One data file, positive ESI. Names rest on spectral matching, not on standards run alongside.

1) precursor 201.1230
large [> 30 %]	155.0809 [C7H11N2O2+ (C2H6O lost)], 201.1227 [C9H17N2O3+ (precursor)]
medium [10–30 %]	86.0955 [C5H12N+], 99.0545 [C4H7N2O+], 127.0858 [C6H11N2O+ (C3H6O2 lost)], 173.1270 [C8H17N2O2+ (CO lost)]
small [≤ 10 %]	85.0284, 87.1025, 127.0519, 128.0956, 128.1109, 155.1172 [C8H15N2O+ (CH2O2 lost)], 156.0853, 156.1001, 158.9676
Ion C9H17N2O3+, likely [M+H]+ of C9H16N2O3; structure open. (p = 0.96). Observed at 1.0 min.
Structure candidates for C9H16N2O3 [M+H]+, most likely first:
  CC(C)CC1N=C(O)C(CO)N=C1O (0.32)
  Cyclo-(Ile-Ser), CCC(C)C1NC(=O)C(CO)NC1=O (0.15)
  1,3-diethyl-6-(hydroxymethyl)piperazine-2,5-dione, CCC1NC(=O)C(CO)N(CC)C1=O (0.06)
  something else (0.47)

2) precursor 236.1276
large [> 30 %]	190.1212 [C12H16NO+ (CH2O2 lost)], 236.1270 [C13H18NO3+ (precursor)]
medium [10–30 %]	118.0642 [C8H8N+], 119.0722 [C8H9N+•]
small [≤ 10 %]	86.0959 [C5H12N+], 87.0687, 91.0412, 91.0542 [C7H7+], 103.0389, 103.0542 [C8H7+], 110.0693, 120.0790, 147.1094, 156.0740, 172.1124 [C12H14N+ (CH2O2 + H2O lost)], 176.0842, 191.1256, 219.1123
Ion C13H18NO3+, likely [M+H]+ of C13H17NO3; structure open. (p = 0.94). Observed at 1.0 min.
Structure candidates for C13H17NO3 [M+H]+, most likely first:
  CC(=O)C(C)NC(Cc1ccccc1)C(=O)O (in silico) (0.19)
  something else (0.81)

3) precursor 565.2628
large [> 30 %]	331.1601 [C13H23N4O6+]
medium [10–30 %]	136.0751 [C8H10NO+], 185.0920 [C8H13N2O3+], 332.1630
small [≤ 10 %]	119.0480, 145.0592, 147.0763, 157.0961 [C7H13N2O2+], 167.0803, 207.1126 [C11H15N2O2+], 234.1077, 235.1075 [C12H15N2O3+], 242.1134, 313.1491, 333.1630, 419.1956, 476.2180, 565.2650 [C25H37N6O9+ (precursor)]
Ion C25H37N6O9+, likely [M+H]+ of C25H36N6O9; structure open. Class: Polypeptides. (p = 0.99). Observed at 1.0 min.
Structure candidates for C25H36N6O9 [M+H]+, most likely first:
  CC(N)C(=O)NC(Cc1ccc(O)cc1)C(=O)N1CCCC1C(=O)NC(CO)C(=O)NCC(=O)NC(C)C(=O)O (in silico) (0.10)
  CC(NC(=O)CNC(=O)C(CO)NC(=O)C1CCCN1C(=O)C(C)NC(=O)C(N)Cc1ccc(O)cc1)C(=O)O (in silico) (0.03)
  something else (0.87)

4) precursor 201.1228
large [> 30 %]	155.0808 [C7H11N2O2+ (C2H6O lost)], 173.1284 [C8H17N2O2+ (CO lost)], 201.1231 [C9H17N2O3+ (precursor)]
medium [10–30 %]	86.0969 [C5H12N+], 99.0545 [C4H7N2O+], 128.1028, 128.9441, 155.1180 [C8H15N2O+ (CH2O2 lost)]
small [≤ 10 %]	84.0406, 104.0444, 106.0725, 110.0679, 114.0874, 118.0601, 143.9721, 145.0568, 146.0628, 171.1121 [C8H15N2O2+ (CH2O lost)]
Ion C9H17N2O3+, likely [M+H]+ of C9H16N2O3; structure open. (p = 0.93). Observed at 1.0 min.
Structure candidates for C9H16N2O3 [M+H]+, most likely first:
  CC(C)CC1N=C(O)C(CO)N=C1O (0.32)
  Cyclo-(Ile-Ser), CCC(C)C1NC(=O)C(CO)NC1=O (0.15)
  1,3-diethyl-6-(hydroxymethyl)piperazine-2,5-dione, CCC1NC(=O)C(CO)N(CC)C1=O (0.06)
  something else (0.47)

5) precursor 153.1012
large [> 30 %]	153.1008 [C8H13N2O+ (precursor)]
medium [10–30 %]	123.0913 [C7H11N2+ (CH2O lost)], 135.0901 [C8H11N2+ (H2O lost)]
small [≤ 10 %]	84.0798, 97.0729, 107.0576, 110.0583, 111.0878, 113.9612, 124.0916, 125.0696 [C6H9N2O+ (C2H4 lost)], 131.9693, 136.0922
Ion C8H13N2O+, likely [M+H]+ of C8H12N2O; structure open. (p = 0.95). Observed at 1.2 min.
Structure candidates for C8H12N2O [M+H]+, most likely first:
  2-(3,6-dimethylpyrazin-2-yl)ethanol, Cc1cnc(C)c(CCO)n1 (0.30)
  2-(5,6-dimethylpyrazin-2-yl)ethanol, Cc1ncc(CCO)nc1C (0.07)
  Cc1cnc(CCO)c(C)n1 (in silico) (0.06)
  something else (0.57)

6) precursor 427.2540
large [> 30 %]	183.1485 [C10H19N2O+], 211.1432 [C11H19N2O2+], 217.1175 [C9H17N2O4+], 314.1696 [C14H24N3O5+], 427.2545 [C20H35N4O6+ (precursor)]
medium [10–30 %]	86.0958 [C5H12N+], 98.0585, 315.1731
small [≤ 10 %]	126.0539 [C6H8NO2+], 184.1512, 195.1112, 212.1467, 218.1205, 308.1950 [C16H26N3O3+], 409.2506
Ion C20H35N4O6+, likely [M+H]+ of C20H34N4O6; structure open. Class: Polypeptides. (p = 0.99). Observed at 1.2 min.
Structure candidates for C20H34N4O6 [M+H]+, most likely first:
  CC(C)CC(N)C(=O)N1CCCC1C(=O)N1CCCC1C(=O)NC(C(=O)O)C(C)O (in silico) (0.12)
  CCC(C)C(N)C(=O)N1CCCC1C(=O)N1CCCC1C(=O)NC(C(=O)O)C(C)O (in silico) (0.08)
  something else (0.80)

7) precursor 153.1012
large [> 30 %]	135.0904 [C8H11N2+ (H2O lost)], 153.1015 [C8H13N2O+ (precursor)]
medium [10–30 %]	123.0906 [C7H11N2+ (CH2O lost)]
small [≤ 10 %]	81.0633, 108.0807, 109.0795, 110.0846, 121.0705, 122.0839 [C7H10N2+•], 124.0955, 125.0706 [C6H9N2O+ (C2H4 lost)], 134.9456, 135.0314, 136.0433, 136.0992, 144.9870
Ion C8H13N2O+, likely [M+H]+ of C8H12N2O; structure open. (p = 0.96). Observed at 1.2 min.
Structure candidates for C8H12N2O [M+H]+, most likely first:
  2-(3,6-dimethylpyrazin-2-yl)ethanol, Cc1cnc(C)c(CCO)n1 (0.30)
  2-(5,6-dimethylpyrazin-2-yl)ethanol, Cc1ncc(CCO)nc1C (0.07)
  Cc1cnc(CCO)c(C)n1 (in silico) (0.06)
  something else (0.57)

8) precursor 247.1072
large [> 30 %]	120.0800, 156.0801 [C11H10N+ (C2H5NO3 lost)]
medium [10–30 %]	102.0532, 128.0612 [C10H8+•], 129.0675, 130.0653 [C9H8N+], 132.0781, 144.0798 [C10H10N+], 157.0850, 168.0788 [C9H12O3+•], 174.0911 [C11H12NO+ (C2H3NO2 lost)], 188.0690 [C11H10NO2+ (C2H5NO lost)], 230.0798 [C13H12NO3+ (NH3 lost)], 247.1067 [C13H15N2O3+ (precursor)]
small [≤ 10 %]	84.0788, 146.0566, 155.0717, 202.0876
Ion C13H15N2O3+, likely [M+H]+ of C13H14N2O3; structure open. (p = 0.96). Observed at 1.3 min.
Structure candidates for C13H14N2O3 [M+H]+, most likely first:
  O=C(O)C1Cc2c([nH]c3ccccc23)C(CO)N1 (0.50)
  O=C(O)C1Cc2c([nH]c3ccccc23)CN1CO (0.04)
  N-Acetyltryptophan, CC(=O)NC(Cc1c[nH]c2ccccc12)C(=O)O (0.03)
  something else (0.43)

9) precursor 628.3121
large [> 30 %]	628.3114 [C27H46N7O8S+ (precursor)]
medium [10–30 %]	104.0523 [C4H10NS+], 244.1643 [C11H22N3O3+]
small [≤ 10 %]	84.0802 [C5H10N+], 101.1058 [C5H13N2+], 129.1015 [C6H13N2O+], 130.0849 [C6H12NO2+], 141.0994, 147.1112, 155.0801 [C7H11N2O2+], 183.0726, 226.1553 [C11H20N3O2+], 238.1173 [C11H16N3O3+], 245.1665, 270.1435, 314.1151, 315.2010 [C14H27N4O4+], 626.3649
Ion C27H46N7O8S+, likely [M+H]+ of C27H45N7O8S; structure open. Class: Polypeptides. (p = 0.97). Observed at 1.4 min.
Structure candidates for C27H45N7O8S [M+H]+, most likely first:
  CSCCC(NC(=O)C(C)NC(=O)C1CCC(=O)N1)C(=O)NC(C)C(=O)N1CCCC1C(=O)NC(CCCCN)C(=O)O (in silico) (0.20)
  something else (0.80)

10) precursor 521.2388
large [> 30 %]	261.1224 [C14H17N2O3+]
medium [10–30 %]	136.0747 [C8H10NO+], 262.1258
small [≤ 10 %]	107.0482 [C7H7O+], 154.0729, 155.0803 [C7H11N2O2+], 233.1269 [C13H17N2O2+]
The ion is C28H33N4O6+. (p = 1.00). Observed at 1.4 min.

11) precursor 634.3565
large [> 30 %]	129.1013 [C6H13N2O+], 244.1287, 634.3560 [C30H48N7O8+ (precursor)]
medium [10–30 %]	136.0747 [C8H10NO+], 147.0759 [C5H11N2O3+], 245.1307, 343.1971 [C15H27N4O5+], 391.2343
small [≤ 10 %]	84.0801 [C5H10N+], 130.0490 [C5H8NO3+], 181.0966 [C9H13N2O2+], 210.1600, 227.1033, 244.1641, 256.1652 [C12H22N3O3+], 275.1406, 292.1659 [C15H22N3O3+], 392.2372
Ion C30H48N7O8+, likely [M+H]+ of C30H47N7O8; structure open. Class: Carboxylic acids and derivatives. (p = 0.99). Observed at 1.5 min.
Structure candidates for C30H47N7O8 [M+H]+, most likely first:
  CC(C)C(NC(=O)C(CCCCN)NC(=O)C(N)Cc1ccc(O)cc1)C(=O)N1CCCC1C(=O)NC(CCC(N)=O)C(=O)O (in silico) (0.21)
  CC(C)C(NC(=O)C(Cc1ccc(O)cc1)NC(=O)C(N)CCCCN)C(=O)N1CCCC1C(=O)NC(CCC(N)=O)C(=O)O (in silico) (0.04)
  something else (0.75)

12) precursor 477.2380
large [> 30 %]	229.1540 [C11H21N2O3+], 249.0902
medium [10–30 %]	150.0550 [C8H8NO2+], 151.0613 [C6H7N4O+], 157.0969 [C7H13N2O2+], 168.0650 [C8H10NO3+], 214.0530 [C9H12NO3S+], 230.1569
small [≤ 10 %]	101.0708, 124.0391, 188.0378, 230.1141, 250.0936, 376.1884, 413.2399, 477.2390 [C20H37N4O7S+ (precursor)]
The ion is C20H37N4O7S+. (p = 0.95). Observed at 1.5 min.

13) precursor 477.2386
large [> 30 %]	229.1542 [C11H21N2O3+], 249.0905
medium [10–30 %]	150.0542 [C8H8NO2+], 151.0622, 157.0970 [C7H13N2O2+], 168.0650 [C8H10NO3+], 214.0531 [C9H12NO3S+], 230.1566
small [≤ 10 %]	113.0699, 124.0384, 185.0925, 205.0649, 215.0565, 230.1157, 250.0927, 413.2406, 477.2364 [C20H37N4O7S+ (precursor)]
Ion C20H37N4O7S+, likely [M+H]+ of C20H36N4O7S; structure open. Class: Polypeptides. (p = 0.92). Observed at 1.5 min.
Structure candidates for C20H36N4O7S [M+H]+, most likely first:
  CCC(C)C(NC(=O)C1CCCN1C(=O)C(CCS(C)=O)NC(=O)C(N)C(C)O)C(=O)O (in silico) (0.08)
  CC(C)CC(NC(=O)C1CCCN1C(=O)C(CCS(C)=O)NC(=O)C(N)C(C)O)C(=O)O (in silico) (0.03)
  something else (0.89)

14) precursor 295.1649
large [> 30 %]	136.0746 [C8H10NO+]
medium [10–30 %]	91.0527, 137.0795
small [≤ 10 %]	86.0932, 119.0481 [C8H7O+], 147.0448 [C9H7O2+], 295.1644 [C15H23N2O4+ (precursor)]
H-Tyr-Leu-OH, C15H22N2O4, [M+H]+, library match (level 2). SMILES CC(C)CC(NC(=O)C(N)Cc1ccc(O)cc1)C(=O)O The isomer H-Tyr-Ile-OH (CCC(C)C(NC(=O)C(N)Cc1ccc(O)cc1)C(=O)O) fits about as well. Observed at 1.6 min.

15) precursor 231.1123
large [> 30 %]	143.0726 [C10H9N+•], 158.0954 [C11H12N+ (C2H3NO2 lost)]
medium [10–30 %]	130.0645 [C9H8N+ indolylmethyl (quinolinium)], 154.0635 [C11H8N+ (C2H7NO2 lost)], 159.0984, 168.0788, 188.0709 [C11H10NO2+ (C2H5N lost)], 214.0869 [C13H12NO2+ (NH3 lost)], 231.1132 [C13H15N2O2+ (precursor)]
small [≤ 10 %]	118.0658 [C8H8N+], 144.0798 [C10H10N+ (C3H5NO2 lost)], 146.0595 [C9H8NO+ (C4H7NO lost)], 156.0795 [C11H10N+ (C2H5NO2 lost)], 157.0872, 167.0710, 169.0856, 196.0766 [C13H10NO+ (H2O + NH3 lost)], 215.0874
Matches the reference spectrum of Tetrahydroharman-3-carboxylic acid. Formula C13H14N2O2, ion [M+H]+, structure CC1NC(C(=O)O)Cc2c1[nH]c1ccccc21. Observed at 1.6 min.

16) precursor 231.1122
large [> 30 %]	143.0721 [C10H9N+•], 158.0954 [C11H12N+ (C2H3NO2 lost)], 214.0856 [C13H12NO2+ (NH3 lost)]
medium [10–30 %]	130.0641 [C9H8N+ indolylmethyl (quinolinium)], 144.0794 [C10H10N+ (C3H5NO2 lost)], 157.0868, 159.0977, 168.0797 [C12H10N+ (CH5NO2 lost)], 188.0683, 231.1114 [C13H15N2O2+ (precursor)]
small [≤ 10 %]	115.0542 [C9H7+], 146.0604 [C9H8NO+ (C4H7NO lost)], 154.0648 [C11H8N+ (C2H7NO2 lost)], 156.0804 [C11H10N+ (C2H5NO2 lost)], 167.0721, 169.0832, 170.0928, 215.0912
[M+H]+ of Tetrahydroharman-3-carboxylic acid (C13H14N2O2); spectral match. C(=O)(O)C1Cc2c([nH]c3ccccc23)C(C)N1. Observed at 1.7 min.

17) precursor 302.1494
large [> 30 %]	302.1494 [C16H20N3O3+ (precursor)]
medium [10–30 %]	146.0586 [C9H8NO+], 188.0708 [C11H10NO2+], 205.0959 [C11H13N2O2+ (C5H7NO lost)]
small [≤ 10 %]	86.0951 [C5H12N+], 110.0706 [C5H8N3+], 116.0722, 117.0568, 118.0656 [C8H8N+], 125.0700 [C6H9N2O+], 130.0621, 144.0821, 157.1335, 159.0860, 170.0580, 189.0735, 206.0983, 256.1473
The ion is C16H20N3O3+. (p = 0.98). Observed at 1.7 min.

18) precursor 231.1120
large [> 30 %]	158.0957 [C11H12N+ (C2H3NO2 lost)], 214.0858 [C13H12NO2+ (NH3 lost)], 231.1098 [C13H15N2O2+ (precursor)]
medium [10–30 %]	130.0632, 143.0731 [C10H9N+•], 157.0878 [C11H11N+•], 168.0805 [C12H10N+ (CH5NO2 lost)], 188.0692 [C11H10NO2+ (C2H5N lost)]
small [≤ 10 %]	117.0554, 131.0708, 144.0787, 146.0583, 154.0627, 156.0791 [C11H10N+ (C2H5NO2 lost)], 159.0968, 167.0702, 169.0838, 215.0887
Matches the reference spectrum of Tetrahydroharman-3-carboxylic acid. Formula C13H14N2O2, ion [M+H]+, structure CC1NC(C(=O)O)Cc2c1[nH]c1ccccc21. Observed at 1.7 min.

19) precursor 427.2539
large [> 30 %]	183.1475 [C10H19N2O+], 211.1433 [C11H19N2O2+], 217.1183 [C9H17N2O4+], 314.1690 [C14H24N3O5+], 427.2571 [C20H35N4O6+ (precursor)]
medium [10–30 %]	86.0938, 110.0699 [C5H8N3+], 126.0548 [C6H8NO2+], 315.1726
small [≤ 10 %]	98.0604 [C5H8NO+], 102.0522, 155.1522, 176.1187, 195.1111 [C10H15N2O2+], 212.1479, 343.1660, 391.1795, 425.7411
Ion C20H35N4O6+, likely [M+H]+ of C20H34N4O6; structure open. Class: Polypeptides. (p = 0.95). Observed at 1.7 min.
Structure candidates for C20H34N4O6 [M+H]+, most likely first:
  CC(C)CC(N)C(=O)N1CCCC1C(=O)N1CCCC1C(=O)NC(C(=O)O)C(C)O (in silico) (0.12)
  CCC(C)C(N)C(=O)N1CCCC1C(=O)N1CCCC1C(=O)NC(C(=O)O)C(C)O (in silico) (0.08)
  something else (0.80)

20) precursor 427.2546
large [> 30 %]	86.0962 [C5H12N+], 183.1496 [C10H19N2O+], 211.1442 [C11H19N2O2+], 217.1188 [C9H17N2O4+], 314.1729 [C19H24NO3+], 427.2557 [C20H35N4O6+ (precursor)]
medium [10–30 %]	110.0714 [C5H8N3+], 136.0749 [C8H10NO+], 226.1200
small [≤ 10 %]	87.0948, 129.0997, 218.1163 [C13H16NO2+], 244.1344, 315.1708 [C18H23N2O3+], 316.1802, 343.1590 [C14H23N4O6+ (C6H12 lost)], 389.1918, 391.1794
Ion C20H35N4O6+, likely [M+H]+ of C20H34N4O6; structure open. Class: Polypeptides. (p = 0.92). Observed at 1.8 min.
Structure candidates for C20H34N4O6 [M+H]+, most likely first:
  CC(C)CC(N)C(=O)N1CCCC1C(=O)N1CCCC1C(=O)NC(C(=O)O)C(C)O (in silico) (0.12)
  CCC(C)C(N)C(=O)N1CCCC1C(=O)N1CCCC1C(=O)NC(C(=O)O)C(C)O (in silico) (0.08)
  something else (0.80)

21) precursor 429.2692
large [> 30 %]	203.1015 [C8H15N2O4+]
medium [10–30 %]	86.0951 [C5H12N+], 183.1490 [C10H19N2O+], 199.1805 [C11H23N2O+], 211.1441 [C11H19N2O2+], 217.1169 [C9H17N2O4+], 314.1695 [C14H24N3O5+]
small [≤ 10 %]	120.0806, 126.0561, 129.1004, 184.1474, 204.1019, 212.1439, 226.1206, 227.1771 [C17H23+], 307.1209, 316.1773, 427.2529
Ion C20H37N4O6+, likely [M+H]+ of C20H36N4O6; structure open. Class: Polypeptides. (p = 0.94). Observed at 1.9 min.

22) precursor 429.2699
large [> 30 %]	203.1020 [C8H15N2O4+]
medium [10–30 %]	86.0946, 199.1805 [C11H23N2O+], 217.1180 [C9H17N2O4+], 314.1672
small [≤ 10 %]	84.0402, 84.0780, 110.0699 [C5H8N3+], 120.0772, 167.1195, 181.0994, 183.1511, 204.1023 [C12H14NO2+], 211.1416, 218.1172, 226.1231, 227.1725, 427.2510
Ion C20H37N4O6+, likely [M+H]+ of C20H36N4O6; structure open. Class: Polypeptides. (p = 0.94). Observed at 1.9 min.

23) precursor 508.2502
large [> 30 %]	110.0702 [C5H8N3+], 508.2502 [C22H34N7O7+ (precursor)]
medium [10–30 %]	227.1142 [C9H15N4O3+], 419.2054
small [≤ 10 %]	83.0592 [C4H7N2+], 86.0946, 111.0721, 116.0690, 120.0802, 141.0649, 181.1056 [C7H17O5+], 254.1500, 263.1386 [C14H19N2O3+], 314.1687, 391.2083 [C18H27N6O4+], 420.2066, 437.2137 [C19H29N6O6+ (C3H5NO lost)], 490.2399 [C22H32N7O6+ (H2O lost)]
Ion C22H34N7O7+, likely [M+H]+ of C22H33N7O7; structure open. Class: Polypeptides. (p = 0.92). Observed at 1.9 min.
Structure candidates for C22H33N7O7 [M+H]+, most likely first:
  CCC(C)C(NC(=O)CNC(=O)C1CCC(=O)N1)C(=O)NC(Cc1cnc[nH]1)C(=O)NC(C)C(=O)O (in silico) (0.21)
  something else (0.79)

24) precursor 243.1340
large [> 30 %]	84.0436 [C4H6NO+], 86.0953 [C5H12N+], 197.1282 [C10H17N2O2+ (CH2O2 lost)], 225.1246
medium [10–30 %]	87.0987, 120.0795, 130.0457, 141.0645 [C6H9N2O2+], 198.1351, 243.1321 [C11H19N2O4+ (precursor)]
small [≤ 10 %]	84.0783, 129.0673, 147.1118 [C6H15N2O2+ (C5H4O2 lost)], 155.0780, 217.1353, 226.1279, 227.1060, 228.1018
Ion C11H19N2O4+, likely [M+H]+ of C11H18N2O4; structure open. Class: Carboxylic acids and derivatives. (p = 0.96). Observed at 2.0 min.
Structure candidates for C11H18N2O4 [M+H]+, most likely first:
  CC(C)CC1NC(=O)C(CCC(=O)O)NC1=O (0.38)
  Pyroglutamylleucine, CC(C)CC(NC(=O)C1CCC(=O)N1)C(=O)O (0.06)
  3-(5-butan-2-yl-3,6-dioxopiperazin-2-yl)propanoic acid, CCC(C)C1NC(=O)C(CCC(=O)O)NC1=O (0.06)
  something else (0.50)

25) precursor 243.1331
large [> 30 %]	84.0436 [C4H6NO+], 86.0961 [C5H12N+], 197.1278 [C10H17N2O2+ (CH2O2 lost)], 225.1230 [C11H17N2O3+ (H2O lost)]
medium [10–30 %]	120.0805, 130.0488 [C5H8NO3+], 198.1287, 217.1321, 226.1272, 243.1327 [C11H19N2O4+ (precursor)]
small [≤ 10 %]	87.1021, 103.0520, 129.0600, 141.1024 [C7H13N2O+], 154.0742, 158.0955, 170.0573, 227.1277
Ion C11H19N2O4+, likely [M+H]+ of C11H18N2O4; structure open. (p = 0.94). Observed at 2.0 min.
Structure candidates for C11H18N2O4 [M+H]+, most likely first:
  CC(C)CC1NC(=O)C(CCC(=O)O)NC1=O (0.38)
  Pyroglutamylleucine, CC(C)CC(NC(=O)C1CCC(=O)N1)C(=O)O (0.06)
  3-(5-butan-2-yl-3,6-dioxopiperazin-2-yl)propanoic acid, CCC(C)C1NC(=O)C(CCC(=O)O)NC1=O (0.06)
  something else (0.50)

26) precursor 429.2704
large [> 30 %]	169.1319 [C9H17N2O+], 183.1467, 197.1288 [C10H17N2O2+], 244.1290 [C10H18N3O4+], 330.1996 [C15H28N3O5+ (C5H9NO lost)], 429.2716 [C20H37N4O6+ (precursor)]
medium [10–30 %]	86.0956 [C5H12N+], 98.0605 [C5H8NO+], 110.0725, 129.1003, 130.0635, 147.0760 [C5H11N2O3+], 211.1443 [C11H19N2O2+], 217.1182 [C9H17N2O4+], 233.1500 [C10H21N2O4+], 310.2119 [C16H28N3O3+], 314.1690 [C14H24N3O5+], 427.2521
The ion is C20H37N4O6+. (p = 1.00). Observed at 2.0 min.

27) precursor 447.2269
large [> 30 %]	86.0949, 104.0517 [C4H10NS+], 183.1486 [C10H19N2O+], 229.0989, 316.1864 [C14H26N3O5+], 342.1828, 447.2262 [C19H35N4O6S+ (precursor)]
medium [10–30 %]	110.0701 [C5H8N3+], 181.0964 [C9H13N2O2+], 201.1047 [C9H17N2OS+], 211.1429 [C11H19N2O2+], 219.1346 [C9H19N2O4+], 317.1883, 343.1869, 379.6868
small [≤ 10 %]	116.0691, 120.0798, 129.1014 [C6H13N2O+]
Ion C19H35N4O6S+, likely [M+H]+ of C19H34N4O6S; structure open. (p = 0.99). Observed at 2.1 min.
Structure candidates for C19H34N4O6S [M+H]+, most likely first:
  CSCCC(N)C(=O)N1CCCC1C(=O)NC(CC(C)C)C(=O)NC(CO)C(=O)O (in silico) (0.08)
  CCC(C)C(NC(=O)C1CCCN1C(=O)C(N)CCSC)C(=O)NC(CO)C(=O)O (in silico) (0.07)
  something else (0.85)

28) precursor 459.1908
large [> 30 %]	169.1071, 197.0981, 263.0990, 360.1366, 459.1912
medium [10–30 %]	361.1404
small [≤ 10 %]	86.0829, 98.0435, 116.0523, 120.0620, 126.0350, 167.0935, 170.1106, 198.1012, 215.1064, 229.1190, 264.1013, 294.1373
Unassigned. Observed at 2.6 min.

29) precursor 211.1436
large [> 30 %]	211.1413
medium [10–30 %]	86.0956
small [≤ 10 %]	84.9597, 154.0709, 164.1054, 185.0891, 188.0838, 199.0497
Unassigned. Observed at 5.4 min.

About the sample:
Organism listed for the study: Homo sapiens
Instrument: maXis
Study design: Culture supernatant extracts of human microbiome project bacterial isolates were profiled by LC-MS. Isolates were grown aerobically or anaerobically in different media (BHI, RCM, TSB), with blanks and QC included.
Medium: tryptic soy broth
Extract: SPE, 100% methanol elution
Material: culture supernatant
Setting: aerobic
Strain: Streptococcus sp. OBRC6
Method: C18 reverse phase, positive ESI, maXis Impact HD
Title: HMP cultures full set
